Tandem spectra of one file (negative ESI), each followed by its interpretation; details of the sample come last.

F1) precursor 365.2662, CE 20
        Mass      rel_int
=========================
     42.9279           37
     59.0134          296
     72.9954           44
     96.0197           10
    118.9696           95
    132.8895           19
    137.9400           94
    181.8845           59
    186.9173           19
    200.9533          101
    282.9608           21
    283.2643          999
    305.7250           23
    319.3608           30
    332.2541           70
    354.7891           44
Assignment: No annotation. Retention 775 s.

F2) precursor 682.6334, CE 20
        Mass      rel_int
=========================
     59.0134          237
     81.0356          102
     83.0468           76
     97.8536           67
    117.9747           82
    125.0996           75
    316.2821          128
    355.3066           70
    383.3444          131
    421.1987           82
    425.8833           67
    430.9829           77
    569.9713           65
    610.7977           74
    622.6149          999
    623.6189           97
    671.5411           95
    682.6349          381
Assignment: Peaks explained: 622.6149 C40H80NO3-, 59.0134 C2H3O2-. The ion is C42H84NO5-. Confidence 0.99. Retention 742 s.

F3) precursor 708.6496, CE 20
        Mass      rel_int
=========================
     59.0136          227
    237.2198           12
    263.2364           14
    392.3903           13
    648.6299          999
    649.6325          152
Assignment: Fragments: 648.6299 C42H82NO3-, 59.0136 C2H3O2-. The ion is C44H86NO5-. Class: Sphingolipids. Confidence 0.99. Retention 749 s.

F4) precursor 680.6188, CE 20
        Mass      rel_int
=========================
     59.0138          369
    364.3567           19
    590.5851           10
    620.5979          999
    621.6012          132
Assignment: Assigned ions: 620.5979 C40H78NO3-, 59.0138 C2H3O2-. The ion is C42H82NO5-. Confidence 0.99. Retention 731 s.

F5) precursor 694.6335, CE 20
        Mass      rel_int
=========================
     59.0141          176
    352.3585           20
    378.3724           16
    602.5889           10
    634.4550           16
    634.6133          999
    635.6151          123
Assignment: Assigned ions: 634.6133 C41H80NO3-, 59.0141 C2H3O2-. The ion is C43H84NO5-. Confidence 1.00. Retention 740 s.

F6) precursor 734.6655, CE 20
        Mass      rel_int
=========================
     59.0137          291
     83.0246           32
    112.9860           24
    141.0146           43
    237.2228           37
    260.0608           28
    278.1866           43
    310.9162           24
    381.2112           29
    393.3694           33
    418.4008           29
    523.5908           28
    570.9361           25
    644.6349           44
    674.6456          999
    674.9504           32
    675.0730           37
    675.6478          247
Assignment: The ion is C46H88NO5-. Confidence 0.97. Retention 749 s.

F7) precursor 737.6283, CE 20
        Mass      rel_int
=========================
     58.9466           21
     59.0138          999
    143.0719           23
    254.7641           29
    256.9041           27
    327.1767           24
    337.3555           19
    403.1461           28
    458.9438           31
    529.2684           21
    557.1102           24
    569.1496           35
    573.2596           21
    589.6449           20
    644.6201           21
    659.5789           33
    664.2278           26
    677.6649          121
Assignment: The ion is C45H85O7-. Confidence 0.92. Retention 767 s.

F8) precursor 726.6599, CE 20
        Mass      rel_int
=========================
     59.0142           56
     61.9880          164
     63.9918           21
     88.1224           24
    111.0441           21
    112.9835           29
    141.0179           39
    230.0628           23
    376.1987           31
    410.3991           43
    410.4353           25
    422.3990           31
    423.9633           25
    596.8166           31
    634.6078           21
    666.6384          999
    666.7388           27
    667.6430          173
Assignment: The ion is C44H88NO6-. This ion alone may not settle the call. Confidence 0.96. Retention 741 s.

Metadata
Source given for the study: Mesocricetus auratus
Acquired on: Agilent 6545 QTOF
Sample: chromatography: Reversed phase; Agilent InfinityLab Poroshell 120 EC-C18 (100 x 3mm,2.7um); material: Brain
Title: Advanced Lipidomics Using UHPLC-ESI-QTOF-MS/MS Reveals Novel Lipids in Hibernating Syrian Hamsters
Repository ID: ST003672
